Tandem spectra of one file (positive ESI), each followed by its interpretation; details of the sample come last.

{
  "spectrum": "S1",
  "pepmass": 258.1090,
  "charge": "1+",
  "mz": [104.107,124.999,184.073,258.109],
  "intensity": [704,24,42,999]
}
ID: The ion is C8H21NO6P+. Class: Glycerophospholipids. (p = 0.99). tR 3.4 min.

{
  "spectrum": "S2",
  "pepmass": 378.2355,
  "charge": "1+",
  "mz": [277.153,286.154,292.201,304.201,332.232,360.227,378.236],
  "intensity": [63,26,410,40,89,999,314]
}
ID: Likely formula C20H31N3O4 ([M+H]+, ion C20H32N3O4+). (p = 0.73). tR 6.4 min.
Possible structures for C20H31N3O4 [M+H]+ (probability): CC(C)(C)C(=O)Nc1cc(NC(=O)C(C)(C)C)cc(NC(=O)C(C)(C)O)c1 (in silico): 0.15; not listed: 0.85

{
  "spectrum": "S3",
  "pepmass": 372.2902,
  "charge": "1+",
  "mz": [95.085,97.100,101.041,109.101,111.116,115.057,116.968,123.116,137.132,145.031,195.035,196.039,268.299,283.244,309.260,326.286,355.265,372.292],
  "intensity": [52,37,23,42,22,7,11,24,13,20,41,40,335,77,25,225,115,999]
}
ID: Likely formula C21H41NO2S ([M+H]+, ion C21H42NO2S+). Class: Carboxylic acids and derivatives. (p = 0.98). tR 26.2 min.
Possible structures for C21H41NO2S [M+H]+ (probability): CCCCCCCCCCCCCCCCCC1NC(C(=O)O)CS1 (in silico): 0.22; not listed: 0.78

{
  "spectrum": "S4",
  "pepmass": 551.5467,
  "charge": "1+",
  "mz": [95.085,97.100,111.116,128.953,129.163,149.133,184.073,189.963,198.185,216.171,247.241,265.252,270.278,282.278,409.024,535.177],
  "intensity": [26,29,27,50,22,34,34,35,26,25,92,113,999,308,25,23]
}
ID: The ion is C35H71N2O2+. (p = 0.99). tR 26.3 min.

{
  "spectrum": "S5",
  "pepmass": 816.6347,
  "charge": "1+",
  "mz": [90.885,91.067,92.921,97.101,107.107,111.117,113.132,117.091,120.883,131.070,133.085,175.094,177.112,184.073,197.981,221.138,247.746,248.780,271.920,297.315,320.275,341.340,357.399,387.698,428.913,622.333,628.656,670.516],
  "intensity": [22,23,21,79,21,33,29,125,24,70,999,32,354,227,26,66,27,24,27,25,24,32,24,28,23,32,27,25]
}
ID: Likely formula C42H86O13 ([M+NH4]+, ion C42H90NO13+). Class: Organooxygen compounds. (p = 0.91). tR 31.2 min.
Possible structures for C42H86O13 [M+NH4]+ (probability): CCCCCCCCCCCCCCCCCCOCCOCCOCCOCCOCCOCCOCCOCCOCCOCCOCCOCCO: 0.49; not listed: 0.51

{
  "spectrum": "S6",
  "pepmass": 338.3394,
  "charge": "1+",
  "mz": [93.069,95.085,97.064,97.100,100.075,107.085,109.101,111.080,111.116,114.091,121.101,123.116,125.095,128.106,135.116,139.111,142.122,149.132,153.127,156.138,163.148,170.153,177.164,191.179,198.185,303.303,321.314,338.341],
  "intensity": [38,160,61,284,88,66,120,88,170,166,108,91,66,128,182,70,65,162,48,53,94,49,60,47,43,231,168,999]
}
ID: Lipid FA 22:1 amide (C22H43NO, [M+H]+); chains and positions are not fixed. (p = 0.98). tR 38.7 min.

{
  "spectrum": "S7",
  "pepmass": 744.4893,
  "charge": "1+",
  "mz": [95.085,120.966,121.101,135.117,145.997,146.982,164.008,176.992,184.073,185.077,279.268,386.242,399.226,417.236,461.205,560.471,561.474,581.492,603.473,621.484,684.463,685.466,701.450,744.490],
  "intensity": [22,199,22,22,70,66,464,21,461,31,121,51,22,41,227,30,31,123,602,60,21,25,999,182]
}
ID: The ion is C41H72NNaO7P+. Class: Glycerophospholipids. (p = 0.96). tR 53.4 min.

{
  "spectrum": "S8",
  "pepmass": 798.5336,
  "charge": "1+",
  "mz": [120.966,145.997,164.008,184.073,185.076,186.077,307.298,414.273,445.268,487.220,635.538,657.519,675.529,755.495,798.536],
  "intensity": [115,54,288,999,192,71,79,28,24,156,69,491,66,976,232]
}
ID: The ion is C45H78NNaO7P+. Class: Glycerophospholipids. (p = 0.92). tR 57.9 min.

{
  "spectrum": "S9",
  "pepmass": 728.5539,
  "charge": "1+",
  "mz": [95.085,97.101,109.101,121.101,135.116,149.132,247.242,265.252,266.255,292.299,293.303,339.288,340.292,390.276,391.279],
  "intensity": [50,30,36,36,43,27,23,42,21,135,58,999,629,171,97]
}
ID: Likely formula C41H78NO7P ([M+H]+, ion C41H79NO7P+). Class: Glycerophospholipids. (p = 0.97). tR 58.0 min.

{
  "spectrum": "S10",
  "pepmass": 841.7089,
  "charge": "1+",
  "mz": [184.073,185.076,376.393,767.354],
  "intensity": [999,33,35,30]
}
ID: sphingomyelin; SM 44:2;O2; C49H97N2O6P; [M+H]+. tR 63.5 min.

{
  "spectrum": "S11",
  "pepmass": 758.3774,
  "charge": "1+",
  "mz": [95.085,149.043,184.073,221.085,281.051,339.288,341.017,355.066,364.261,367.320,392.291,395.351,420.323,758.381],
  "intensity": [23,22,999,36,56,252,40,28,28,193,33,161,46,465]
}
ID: Best formula C41H49F2N7O5 as [M+H]+; not identified further. tR 64.3 min.

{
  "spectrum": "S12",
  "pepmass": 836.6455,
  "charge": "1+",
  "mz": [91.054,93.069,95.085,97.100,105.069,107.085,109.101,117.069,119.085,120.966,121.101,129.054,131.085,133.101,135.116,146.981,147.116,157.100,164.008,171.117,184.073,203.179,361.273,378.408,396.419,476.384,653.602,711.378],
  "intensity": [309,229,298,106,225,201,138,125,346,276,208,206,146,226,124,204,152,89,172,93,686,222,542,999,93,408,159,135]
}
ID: The ion is C49H91NO7P+. Class: Glycerophospholipids. (p = 0.98). tR 65.6 min.

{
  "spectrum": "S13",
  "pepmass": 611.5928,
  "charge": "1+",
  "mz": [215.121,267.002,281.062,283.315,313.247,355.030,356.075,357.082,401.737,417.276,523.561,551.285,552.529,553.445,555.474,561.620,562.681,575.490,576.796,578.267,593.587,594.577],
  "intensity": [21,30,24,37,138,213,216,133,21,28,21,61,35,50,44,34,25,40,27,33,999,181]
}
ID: The ion is C39H79O4+. Class: Glycerolipids. (p = 0.90). tR 67.0 min.

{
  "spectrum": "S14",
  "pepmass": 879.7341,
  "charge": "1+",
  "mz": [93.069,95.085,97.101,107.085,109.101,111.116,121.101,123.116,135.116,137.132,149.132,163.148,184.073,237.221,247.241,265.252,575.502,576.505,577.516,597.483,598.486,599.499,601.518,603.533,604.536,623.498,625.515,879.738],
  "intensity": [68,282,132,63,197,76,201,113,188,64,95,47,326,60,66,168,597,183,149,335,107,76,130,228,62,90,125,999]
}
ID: Ion C55H100NaO6+; neutral C55H100O6, RDBE 6; structure open. tR 70.7 min.

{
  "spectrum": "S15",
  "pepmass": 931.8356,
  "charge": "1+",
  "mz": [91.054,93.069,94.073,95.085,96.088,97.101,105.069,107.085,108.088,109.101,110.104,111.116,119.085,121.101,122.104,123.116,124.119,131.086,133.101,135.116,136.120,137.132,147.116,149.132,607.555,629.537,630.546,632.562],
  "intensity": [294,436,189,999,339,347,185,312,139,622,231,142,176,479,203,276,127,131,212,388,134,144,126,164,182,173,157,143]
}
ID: Ion formula probably C58H111N2O6+. This ion alone may not settle the call. (p = 0.61). tR 71.7 min.

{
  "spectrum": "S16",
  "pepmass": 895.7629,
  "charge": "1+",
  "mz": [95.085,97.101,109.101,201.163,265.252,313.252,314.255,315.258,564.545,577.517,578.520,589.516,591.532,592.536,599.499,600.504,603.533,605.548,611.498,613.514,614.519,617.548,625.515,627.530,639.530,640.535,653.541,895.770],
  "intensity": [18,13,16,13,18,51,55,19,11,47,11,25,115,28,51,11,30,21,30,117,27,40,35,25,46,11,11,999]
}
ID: Likely formula C56H104O6 ([M+Na]+, ion C56H104NaO6+). Class: Glycerolipids. (p = 0.94). tR 71.7 min.

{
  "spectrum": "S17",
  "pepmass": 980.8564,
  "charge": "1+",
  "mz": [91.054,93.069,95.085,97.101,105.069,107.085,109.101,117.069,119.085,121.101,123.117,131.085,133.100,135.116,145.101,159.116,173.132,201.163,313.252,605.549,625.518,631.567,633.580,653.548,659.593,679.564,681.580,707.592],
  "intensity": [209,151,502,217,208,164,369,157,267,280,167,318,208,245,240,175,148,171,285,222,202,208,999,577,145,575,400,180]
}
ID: The ion is C63H114NO6+. Class: Glycerolipids. (p = 0.98). tR 71.9 min.

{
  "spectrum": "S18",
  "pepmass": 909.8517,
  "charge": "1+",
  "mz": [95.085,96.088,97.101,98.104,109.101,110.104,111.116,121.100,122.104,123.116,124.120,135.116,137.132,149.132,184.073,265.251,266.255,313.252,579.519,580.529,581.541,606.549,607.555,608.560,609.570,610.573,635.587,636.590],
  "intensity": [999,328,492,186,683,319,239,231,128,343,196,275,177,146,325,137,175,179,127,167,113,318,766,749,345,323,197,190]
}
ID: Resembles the [M+NH4]+ spectrum of TG 52:0 (m/z 880.8328); the precursor differs by +CH3N. Likely C56H109NO6, observed as [M+NH4]+. The link is tentative. tR 72.6 min.

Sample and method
Source: Homo sapiens
Acquired on: LTQ Orbitrap Velos
Time: 7 hours
Treatment: mock infection
Material: Calu-3 2B4 cells
Method: lipidomics, positive mode
Title: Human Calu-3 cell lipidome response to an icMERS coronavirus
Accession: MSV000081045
